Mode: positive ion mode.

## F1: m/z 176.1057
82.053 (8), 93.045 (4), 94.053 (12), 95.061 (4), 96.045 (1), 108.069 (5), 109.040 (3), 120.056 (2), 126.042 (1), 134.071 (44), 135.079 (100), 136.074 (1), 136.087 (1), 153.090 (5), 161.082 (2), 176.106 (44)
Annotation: No annotation. Retention time: 754 s.

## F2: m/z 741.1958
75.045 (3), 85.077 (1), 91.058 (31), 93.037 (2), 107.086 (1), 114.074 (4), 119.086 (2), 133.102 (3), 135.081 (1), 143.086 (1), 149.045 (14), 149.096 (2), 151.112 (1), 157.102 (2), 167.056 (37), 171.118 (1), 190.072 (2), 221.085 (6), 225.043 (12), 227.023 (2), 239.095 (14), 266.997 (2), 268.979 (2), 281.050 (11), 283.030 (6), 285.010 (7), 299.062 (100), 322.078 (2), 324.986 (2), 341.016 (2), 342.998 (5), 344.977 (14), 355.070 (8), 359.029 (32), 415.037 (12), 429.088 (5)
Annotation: No annotation. Retention time: 757 s.

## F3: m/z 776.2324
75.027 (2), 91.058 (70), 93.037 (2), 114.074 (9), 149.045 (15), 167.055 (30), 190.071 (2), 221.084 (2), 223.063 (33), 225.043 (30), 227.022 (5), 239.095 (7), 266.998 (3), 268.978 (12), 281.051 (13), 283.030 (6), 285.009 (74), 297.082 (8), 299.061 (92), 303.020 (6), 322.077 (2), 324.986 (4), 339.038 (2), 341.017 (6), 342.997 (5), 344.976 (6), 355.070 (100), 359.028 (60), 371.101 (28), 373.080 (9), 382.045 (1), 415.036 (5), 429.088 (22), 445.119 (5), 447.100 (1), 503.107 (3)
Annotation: Unassigned. Retention time: 755 s.

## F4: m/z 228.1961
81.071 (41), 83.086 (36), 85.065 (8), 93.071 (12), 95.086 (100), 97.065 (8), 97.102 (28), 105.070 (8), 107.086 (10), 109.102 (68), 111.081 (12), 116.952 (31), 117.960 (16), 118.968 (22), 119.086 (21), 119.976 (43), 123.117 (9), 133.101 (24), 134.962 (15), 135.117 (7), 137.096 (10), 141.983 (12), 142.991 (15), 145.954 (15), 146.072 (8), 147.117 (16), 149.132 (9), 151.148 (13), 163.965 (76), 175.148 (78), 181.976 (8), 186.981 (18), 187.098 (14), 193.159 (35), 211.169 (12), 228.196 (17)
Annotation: Ion formula C13H26NO2+; adduct and structure open. Retention time: 772 s.
Fragment ions: 228.196: C13H26NO2+ precursor | 211.169: C13H23O2+ loss of NH3 | 193.159: C13H21O+ loss of H2O + NH3 | 175.148: C13H19+ loss of 2 H2O + NH3 | 151.148: C11H19+ loss of C2H7NO2 | 149.132: C11H17+ loss of C2H9NO2 | 147.117: C11H15+ loss of C2H11NO2 | 135.117: C10H15+ loss of C3H11NO2 | 123.117: C9H15+ loss of C4H11NO2 | 119.086: C9H11+ loss of C4H15NO2 | 111.081: C7H11O+ loss of C6H15NO | 109.102: C8H13+ loss of C5H13NO2 | 107.086: C8H11+ loss of C5H15NO2 | 105.070: C8H9+ loss of C5H17NO2 | 97.102: C7H13+ loss of C6H13NO2 | 97.065: C6H9O+ loss of C7H17NO | 95.086: C7H11+ loss of C6H15NO2 | 93.071: C7H9+ loss of C6H17NO2 | 85.065: C5H9O+ loss of C8H17NO | 83.086: C6H11+ loss of C7H15NO2 | 81.071: C6H9+ loss of C7H17NO2

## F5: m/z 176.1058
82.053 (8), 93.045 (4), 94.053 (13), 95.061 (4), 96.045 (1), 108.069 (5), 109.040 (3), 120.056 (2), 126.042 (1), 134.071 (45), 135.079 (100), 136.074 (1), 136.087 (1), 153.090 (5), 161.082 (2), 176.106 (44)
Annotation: No annotation. Retention time: 748 s.

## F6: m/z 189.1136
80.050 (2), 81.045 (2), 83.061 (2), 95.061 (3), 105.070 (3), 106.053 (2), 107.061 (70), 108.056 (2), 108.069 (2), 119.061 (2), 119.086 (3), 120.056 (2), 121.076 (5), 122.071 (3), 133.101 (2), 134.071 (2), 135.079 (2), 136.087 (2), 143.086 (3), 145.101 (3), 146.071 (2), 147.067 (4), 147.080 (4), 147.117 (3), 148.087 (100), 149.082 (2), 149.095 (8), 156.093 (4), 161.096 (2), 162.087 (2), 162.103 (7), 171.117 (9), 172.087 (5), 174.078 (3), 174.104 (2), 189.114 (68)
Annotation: Ion formula C10H13N4+; adduct and structure open. Retention time: 767 s.
Fragment ions: 189.114: C10H13N4+ precursor | 172.087: C10H10N3+ loss of NH3 | 162.103: C9H12N3+ loss of HCN | 148.087: C8H10N3+ loss of C2H3N | 147.067: C7H7N4+ loss of C3H6 | 121.076: C7H9N2+ loss of C3H4N2 | 107.061: C6H7N2+ loss of C4H6N2

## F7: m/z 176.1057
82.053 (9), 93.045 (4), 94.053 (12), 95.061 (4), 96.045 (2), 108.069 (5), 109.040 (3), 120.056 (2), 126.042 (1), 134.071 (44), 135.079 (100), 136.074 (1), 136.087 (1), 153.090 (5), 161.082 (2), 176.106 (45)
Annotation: No confident match or formula. Retention time: 766 s.

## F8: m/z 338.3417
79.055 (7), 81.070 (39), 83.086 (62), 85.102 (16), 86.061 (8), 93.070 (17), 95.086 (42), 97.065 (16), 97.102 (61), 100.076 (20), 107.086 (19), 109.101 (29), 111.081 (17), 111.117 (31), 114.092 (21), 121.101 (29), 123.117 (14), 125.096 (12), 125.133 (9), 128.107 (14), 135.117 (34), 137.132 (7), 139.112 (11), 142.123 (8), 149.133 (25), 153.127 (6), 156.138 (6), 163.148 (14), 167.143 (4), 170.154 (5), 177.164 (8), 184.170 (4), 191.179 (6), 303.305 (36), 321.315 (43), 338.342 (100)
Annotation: Ion formula C22H44NO+; adduct and structure open. May be an in-source fragment. Retention time: 754 s.
Fragment ions: 338.342: C22H44NO+ precursor | 321.315: C22H41O+ loss of NH3 | 303.305: C22H39+ loss of H2O + NH3 | 184.170: C11H22NO+ loss of C11H22 | 177.164: C13H21+ loss of C9H23NO | 170.154: C10H20NO+ loss of C12H24 | 167.143: C11H19O+ loss of C11H25N | 163.148: C12H19+ loss of C10H25NO | 156.138: C9H18NO+ loss of C13H26 | 153.127: C10H17O+ loss of C12H27N | 149.133: C11H17+ loss of C11H27NO | 142.123: C8H16NO+ loss of C14H28 | 139.112: C9H15O+ loss of C13H29N | 137.132: C10H17+ | 135.117: C10H15+ | 128.107: C7H14NO+ | 125.133: C9H17+ | 125.096: C8H13O+ | 123.117: C9H15+ | 114.092: C6H12NO+ | 111.117: C8H15+ | 111.081: C7H11O+ | 109.101: C8H13+ | 107.086: C8H11+ | 100.076: C5H10NO+ | 97.102: C7H13+ | 97.065: C6H9O+ | 95.086: C7H11+ | 93.070: C7H9+ | 86.061: C4H8NO+ | 85.102: C6H13+ | 83.086: C6H11+ | 81.070: C6H9+ | 79.055: C6H7+

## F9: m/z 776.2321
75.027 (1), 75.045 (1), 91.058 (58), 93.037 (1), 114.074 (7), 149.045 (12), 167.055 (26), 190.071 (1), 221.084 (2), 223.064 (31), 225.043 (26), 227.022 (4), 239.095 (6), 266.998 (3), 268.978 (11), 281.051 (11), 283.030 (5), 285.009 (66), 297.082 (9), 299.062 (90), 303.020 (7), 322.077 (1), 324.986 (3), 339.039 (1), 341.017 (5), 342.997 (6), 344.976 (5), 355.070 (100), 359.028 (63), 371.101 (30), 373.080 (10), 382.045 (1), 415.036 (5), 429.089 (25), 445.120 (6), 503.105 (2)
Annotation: No confident match or formula. Retention time: 760 s.

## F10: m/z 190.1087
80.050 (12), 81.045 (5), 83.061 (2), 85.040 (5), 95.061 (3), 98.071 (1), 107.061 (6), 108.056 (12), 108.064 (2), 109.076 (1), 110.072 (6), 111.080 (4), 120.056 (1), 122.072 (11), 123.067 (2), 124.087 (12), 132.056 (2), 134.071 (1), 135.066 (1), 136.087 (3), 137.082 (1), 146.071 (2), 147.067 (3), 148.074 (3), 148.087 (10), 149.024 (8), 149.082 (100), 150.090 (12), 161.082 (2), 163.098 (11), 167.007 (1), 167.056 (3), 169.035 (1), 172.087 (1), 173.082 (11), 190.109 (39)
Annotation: Ion formula C9H12N5+; adduct and structure open. Retention time: 756 s.
Fragment ions: 190.109: C9H12N5+ precursor | 173.082: C9H9N4+ loss of NH3 | 163.098: C8H11N4+ loss of HCN | 150.090: C7H10N4+• | 149.082: C7H9N4+ loss of C2H3N | 148.087: C8H10N3+ loss of CH2N2 | 124.087: C6H10N3+ loss of C3H2N2 | 122.072: C6H8N3+ loss of C3H4N2 | 110.072: C5H8N3+ loss of C4H4N2 | 108.056: C5H6N3+ loss of C4H6N2 | 107.061: C6H7N2+ loss of C3H5N3 | 81.045: C4H5N2+ loss of C5H7N3 | 80.050: C5H6N+ loss of C4H6N4

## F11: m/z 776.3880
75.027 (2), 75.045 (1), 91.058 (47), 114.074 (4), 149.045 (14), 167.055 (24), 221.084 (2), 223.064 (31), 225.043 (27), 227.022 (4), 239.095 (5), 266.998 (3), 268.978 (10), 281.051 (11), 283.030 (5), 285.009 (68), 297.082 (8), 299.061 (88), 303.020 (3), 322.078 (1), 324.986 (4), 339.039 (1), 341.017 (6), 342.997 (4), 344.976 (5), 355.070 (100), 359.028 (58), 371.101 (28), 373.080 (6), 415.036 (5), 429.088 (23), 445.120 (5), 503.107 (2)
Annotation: Unassigned. Retention time: 757 s.

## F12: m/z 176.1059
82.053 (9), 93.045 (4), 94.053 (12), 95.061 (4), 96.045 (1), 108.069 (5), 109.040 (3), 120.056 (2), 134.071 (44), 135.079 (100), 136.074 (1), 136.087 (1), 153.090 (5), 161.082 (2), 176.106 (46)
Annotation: No annotation. Retention time: 773 s.

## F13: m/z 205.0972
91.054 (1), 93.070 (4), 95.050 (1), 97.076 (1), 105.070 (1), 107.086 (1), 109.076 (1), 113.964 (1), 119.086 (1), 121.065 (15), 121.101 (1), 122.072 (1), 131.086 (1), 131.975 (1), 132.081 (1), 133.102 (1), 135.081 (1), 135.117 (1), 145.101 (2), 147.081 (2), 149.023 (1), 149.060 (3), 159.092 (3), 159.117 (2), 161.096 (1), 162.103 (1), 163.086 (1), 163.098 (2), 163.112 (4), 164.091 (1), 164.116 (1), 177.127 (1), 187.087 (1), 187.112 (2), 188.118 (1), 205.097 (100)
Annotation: Ion formula C11H13N2O2+; adduct and structure open. Retention time: 762 s.
Fragment ions: 205.097: C11H13N2O2+ precursor | 163.086: C9H11N2O+ loss of C2H2O | 159.092: C10H11N2+ loss of CH2O2 | 149.060: C9H9O2+ loss of C2H4N2 | 147.081: C10H11O+ loss of CH2N2O | 132.081: C9H10N+ loss of C2H3NO2 | 131.086: C10H11+ loss of CH2N2O2 | 121.065: C8H9O+ loss of C3H4N2O | 119.086: C9H11+ loss of C2H2N2O2 | 107.086: C8H11+ loss of C3H2N2O2 | 105.070: C8H9+ loss of C3H4N2O2 | 97.076: C5H9N2+ loss of C6H4O2 | 95.050: C6H7O+ loss of C5H6N2O | 93.070: C7H9+ loss of C4H4N2O2 | 91.054: C7H7+ loss of C4H6N2O2

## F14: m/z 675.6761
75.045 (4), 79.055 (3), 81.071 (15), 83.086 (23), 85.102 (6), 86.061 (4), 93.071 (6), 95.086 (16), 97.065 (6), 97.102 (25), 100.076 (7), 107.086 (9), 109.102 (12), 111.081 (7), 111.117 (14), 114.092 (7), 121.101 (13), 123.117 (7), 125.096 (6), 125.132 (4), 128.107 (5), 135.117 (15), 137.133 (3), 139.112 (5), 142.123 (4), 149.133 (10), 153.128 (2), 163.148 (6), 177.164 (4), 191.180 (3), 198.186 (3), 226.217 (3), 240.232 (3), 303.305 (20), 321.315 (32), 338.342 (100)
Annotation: Ion formula C44H87N2O2+; adduct and structure open. Likely class: Fatty Acyls. Retention time: 756 s.
Fragment ions: 338.342: C22H44NO+ | 321.315: C22H41O+ | 303.305: C22H39+ | 163.148: C12H19+ | 149.133: C11H17+ | 139.112: C9H15O+ | 135.117: C10H15+ | 128.107: C7H14NO+ | 125.096: C8H13O+ | 123.117: C9H15+ | 114.092: C6H12NO+ | 111.117: C8H15+ | 111.081: C7H11O+ | 109.102: C8H13+ | 107.086: C8H11+ | 100.076: C5H10NO+ | 97.102: C7H13+ | 97.065: C6H9O+ | 95.086: C7H11+ | 93.071: C7H9+ | 85.102: C6H13+ | 83.086: C6H11+ | 81.071: C6H9+

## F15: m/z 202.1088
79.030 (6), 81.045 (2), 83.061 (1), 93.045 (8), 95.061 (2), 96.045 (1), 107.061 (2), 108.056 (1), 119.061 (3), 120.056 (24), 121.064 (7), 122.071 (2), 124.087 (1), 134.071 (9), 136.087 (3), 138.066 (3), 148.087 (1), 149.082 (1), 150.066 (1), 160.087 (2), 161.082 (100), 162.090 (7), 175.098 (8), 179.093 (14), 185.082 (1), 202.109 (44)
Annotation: Ion formula C10H12N5+; adduct and structure open. Retention time: 765 s.
Fragment ions: 202.109: C10H12N5+ precursor | 175.098: C9H11N4+ loss of HCN | 161.082: C8H9N4+ loss of C2H3N | 134.071: C7H8N3+ loss of C3H4N2 | 120.056: C6H6N3+ loss of C4H6N2 | 93.045: C5H5N2+ loss of C5H7N3 | 79.030: C4H3N2+ loss of C6H9N3

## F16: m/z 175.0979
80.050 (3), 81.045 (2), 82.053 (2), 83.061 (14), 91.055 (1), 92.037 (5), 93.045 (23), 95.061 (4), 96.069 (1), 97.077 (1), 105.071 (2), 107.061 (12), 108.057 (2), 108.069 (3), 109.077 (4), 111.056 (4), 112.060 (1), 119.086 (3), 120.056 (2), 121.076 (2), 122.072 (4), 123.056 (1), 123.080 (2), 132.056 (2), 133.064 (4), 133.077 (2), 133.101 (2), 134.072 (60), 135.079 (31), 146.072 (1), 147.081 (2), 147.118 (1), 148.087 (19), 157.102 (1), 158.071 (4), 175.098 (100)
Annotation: Ion formula C9H11N4+; adduct and structure open. Retention time: 760 s.
Fragment ions: 175.098: C9H11N4+ precursor | 158.071: C9H8N3+ loss of NH3 | 148.087: C8H10N3+ loss of HCN | 134.072: C7H8N3+ loss of C2H3N | 122.072: C6H8N3+ loss of C3H3N | 121.076: C7H9N2+ loss of C2H2N2 | 109.077: C6H9N2+ loss of C3H2N2 | 107.061: C6H7N2+ loss of C3H4N2 | 95.061: C5H7N2+ loss of C4H4N2 | 93.045: C5H5N2+ loss of C4H6N2 | 83.061: C4H7N2+ loss of C5H4N2 | 80.050: C5H6N+ loss of C4H5N3

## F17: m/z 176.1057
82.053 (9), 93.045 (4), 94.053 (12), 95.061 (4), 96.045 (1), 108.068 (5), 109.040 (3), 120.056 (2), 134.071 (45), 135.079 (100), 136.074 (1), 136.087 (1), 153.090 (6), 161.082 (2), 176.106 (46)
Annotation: No annotation. Retention time: 760 s.

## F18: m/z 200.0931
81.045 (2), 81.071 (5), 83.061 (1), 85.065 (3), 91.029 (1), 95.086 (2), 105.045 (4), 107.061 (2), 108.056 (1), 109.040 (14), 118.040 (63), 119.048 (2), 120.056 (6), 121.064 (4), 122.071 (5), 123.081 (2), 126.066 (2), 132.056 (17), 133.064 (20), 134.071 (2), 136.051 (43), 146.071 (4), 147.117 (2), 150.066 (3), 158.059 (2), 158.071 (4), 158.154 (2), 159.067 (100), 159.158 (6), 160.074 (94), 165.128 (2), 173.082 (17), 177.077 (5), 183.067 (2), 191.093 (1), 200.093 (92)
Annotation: Ion formula C10H10N5+; adduct and structure open. Retention time: 773 s.
Fragment ions: 200.093: C10H10N5+ precursor | 173.082: C9H9N4+ loss of HCN | 160.074: C8H8N4+• | 159.067: C8H7N4+ loss of C2H3N | 133.064: C7H7N3+• | 132.056: C7H6N3+ loss of C3H4N2 | 122.071: C6H8N3+ loss of C4H2N2 | 120.056: C6H6N3+ loss of C4H4N2 | 118.040: C6H4N3+ loss of C4H6N2 | 105.045: C6H5N2+ loss of C4H5N3

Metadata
Source given for the study: Bacillariophyta
Acquired on: Q Exactive
Preparation in this study: Culture extracts concentrated by PPL solid-phase extraction; analysed on a Q Exactive LC-MS.
Extract: PPL solid-phase extraction
Dataset: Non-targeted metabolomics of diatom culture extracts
